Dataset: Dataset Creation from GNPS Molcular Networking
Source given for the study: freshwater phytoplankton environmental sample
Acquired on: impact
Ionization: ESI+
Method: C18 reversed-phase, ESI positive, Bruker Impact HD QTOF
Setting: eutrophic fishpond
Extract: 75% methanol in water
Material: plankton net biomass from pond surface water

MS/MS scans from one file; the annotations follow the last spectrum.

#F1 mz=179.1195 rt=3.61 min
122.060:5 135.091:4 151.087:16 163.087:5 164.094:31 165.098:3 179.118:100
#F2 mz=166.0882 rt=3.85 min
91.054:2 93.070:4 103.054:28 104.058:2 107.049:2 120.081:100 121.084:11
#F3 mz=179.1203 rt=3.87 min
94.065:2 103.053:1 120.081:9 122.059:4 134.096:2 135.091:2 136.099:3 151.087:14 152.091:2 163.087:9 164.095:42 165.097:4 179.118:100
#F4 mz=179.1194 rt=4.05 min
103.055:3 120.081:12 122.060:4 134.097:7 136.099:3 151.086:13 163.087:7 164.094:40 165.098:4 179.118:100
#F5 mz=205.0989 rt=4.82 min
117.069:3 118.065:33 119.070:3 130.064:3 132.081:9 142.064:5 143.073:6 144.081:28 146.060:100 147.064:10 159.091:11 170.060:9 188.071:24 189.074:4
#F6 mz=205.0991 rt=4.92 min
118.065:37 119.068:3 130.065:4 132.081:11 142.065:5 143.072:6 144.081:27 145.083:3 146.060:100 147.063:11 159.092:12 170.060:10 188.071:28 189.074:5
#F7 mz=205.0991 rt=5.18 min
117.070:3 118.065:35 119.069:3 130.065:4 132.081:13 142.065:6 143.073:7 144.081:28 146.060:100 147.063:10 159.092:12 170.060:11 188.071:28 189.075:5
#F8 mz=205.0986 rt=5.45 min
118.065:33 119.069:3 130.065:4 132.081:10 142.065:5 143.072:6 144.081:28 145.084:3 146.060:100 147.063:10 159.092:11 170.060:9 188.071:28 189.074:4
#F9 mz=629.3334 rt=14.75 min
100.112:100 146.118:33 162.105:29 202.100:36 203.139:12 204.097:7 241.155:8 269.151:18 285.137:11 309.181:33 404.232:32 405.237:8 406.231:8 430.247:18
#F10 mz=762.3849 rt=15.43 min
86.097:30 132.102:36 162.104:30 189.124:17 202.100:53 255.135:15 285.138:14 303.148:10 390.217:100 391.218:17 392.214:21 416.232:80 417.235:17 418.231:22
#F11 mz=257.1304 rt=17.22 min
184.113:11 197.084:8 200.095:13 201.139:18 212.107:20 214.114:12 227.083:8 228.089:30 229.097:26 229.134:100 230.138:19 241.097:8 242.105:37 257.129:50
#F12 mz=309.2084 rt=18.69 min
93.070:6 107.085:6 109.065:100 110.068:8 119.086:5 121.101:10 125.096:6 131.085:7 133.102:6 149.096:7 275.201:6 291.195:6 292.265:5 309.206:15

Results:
F1 (179.1195): No confident match or formula.
F2 (166.0882): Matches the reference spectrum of Phenylalanine. Formula C9H11NO2, ion [M+H]+, structure NC(Cc1ccccc1)C(=O)O.
Peak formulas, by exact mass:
  91.054 C7H7+ (C2H5NO2 lost)
  93.070 C7H9+ (C2H3NO2 lost)
  103.054 C8H7+ (CH5NO2 lost)
  107.049 C7H7O+ (C2H5NO lost)
  120.081 C8H10N+ (CH2O2 lost)
F3 (179.1203): No confident match or formula.
F4 (179.1194): Precursor ion composition C10H15N2O+; no structure assigned.
Peak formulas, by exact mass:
  103.055 C8H7+ (C2H8N2O lost)
  120.081 C8H10N+ (C2H5NO lost)
  122.060 C7H8NO+ (C3H7N lost)
  134.097 C9H12N+ (CH3NO lost)
  151.086 C8H11N2O+ (C2H4 lost)
  163.087 C9H11N2O+ (CH4 lost)
  164.094 C9H12N2O+•
  179.118 C10H15N2O+ precursor
F5 (205.0989): Neutral formula C11H12N2O2 ([M+H]+); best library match Tryptophan, SMILES OC(=O)C(N)Cc1c[nH]c2ccccc12.
Peak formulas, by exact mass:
  117.069 C9H9+ (C2H4N2O2 lost)
  118.065 C8H8N+ (C3H5NO2 lost)
  132.081 C9H10N+ (C2H3NO2 lost)
  144.081 C10H10N+ (CH3NO2 lost)
  146.060 C9H8NO+ (C2H5NO lost)
  159.091 C10H11N2+ tryptophan immonium
  170.060 C11H8NO+ (H2O + NH3 lost)
  188.071 C11H10NO2+ (NH3 lost)
F6 (205.0991): Tryptophan, C11H12N2O2, [M+H]+, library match (level 2). SMILES NC(Cc1c[nH]c2ccccc12)C(=O)O.
Peak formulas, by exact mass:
  118.065 C8H8N+ (C3H5NO2 lost)
  130.065 C9H8N+ indolylmethyl (quinolinium)
  132.081 C9H10N+ (C2H3NO2 lost)
  142.065 C10H8N+ (CH5NO2 lost)
  144.081 C10H10N+ (CH3NO2 lost)
  146.060 C9H8NO+ (C2H5NO lost)
  159.092 C10H11N2+ tryptophan immonium
  170.060 C11H8NO+ (H2O + NH3 lost)
  188.071 C11H10NO2+ (NH3 lost)
F7 (205.0991): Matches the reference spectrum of Tryptophan. Formula C11H12N2O2, ion [M+H]+, structure NC(Cc1c[nH]c2ccccc12)C(=O)O.
Peak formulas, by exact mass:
  117.070 C9H9+ (C2H4N2O2 lost)
  118.065 C8H8N+ (C3H5NO2 lost)
  130.065 C9H8N+ indolylmethyl (quinolinium)
  132.081 C9H10N+ (C2H3NO2 lost)
  142.065 C10H8N+ (CH5NO2 lost)
  144.081 C10H10N+ (CH3NO2 lost)
  146.060 C9H8NO+ (C2H5NO lost)
  159.092 C10H11N2+ tryptophan immonium
  170.060 C11H8NO+ (H2O + NH3 lost)
  188.071 C11H10NO2+ (NH3 lost)
F8 (205.0986): Neutral formula C11H12N2O2 ([M+H]+); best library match Tryptophan, SMILES c12ccccc1c(CC(N)C(=O)O)c[nH]2.
Peak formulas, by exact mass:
  118.065 C8H8N+ (C3H5NO2 lost)
  130.065 C9H8N+ indolylmethyl (quinolinium)
  132.081 C9H10N+ (C2H3NO2 lost)
  142.065 C10H8N+ (CH5NO2 lost)
  144.081 C10H10N+ (CH3NO2 lost)
  146.060 C9H8NO+ (C2H5NO lost)
  159.092 C10H11N2+ tryptophan immonium
  170.060 C11H8NO+ (H2O + NH3 lost)
  188.071 C11H10NO2+ (NH3 lost)
F9 (629.3334): No confident match or formula.
F10 (762.3849): Not annotated.
F11 (257.1304): Ion formula C15H17N2O2+; adduct and structure open. (p = 1.00).
Peak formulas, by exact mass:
  184.113 C13H14N+ (C2H3NO2 lost)
  200.095 C12H12N2O+•
  201.139 C13H17N2+ (C2O2 lost)
  212.107 C14H14NO+ (CH3NO lost)
  227.083 C13H11N2O2+ (C2H6 lost)
  228.089 C13H12N2O2+•
  229.097 C13H13N2O2+ (C2H4 lost)
  229.134 C14H17N2O+ (CO lost)
  241.097 C14H13N2O2+ (CH4 lost)
  242.105 C14H14N2O2+•
  257.129 C15H17N2O2+ precursor
F12 (309.2084): Ion formula C18H29O4+; adduct and structure open. (p = 0.98).
Peak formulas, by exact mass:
  93.070 C7H9+
  107.085 C8H11+
  109.065 C7H9O+
  119.086 C9H11+ (C9H18O4 lost)
  121.101 C9H13+ (C9H16O4 lost)
  125.096 C8H13O+ (C10H16O3 lost)
  131.085 C10H11+ (C8H18O4 lost)
  133.102 C10H13+ (C8H16O4 lost)
  149.096 C10H13O+ (C8H16O3 lost)
  291.195 C18H27O3+ (H2O lost)
  309.206 C18H29O4+ precursor
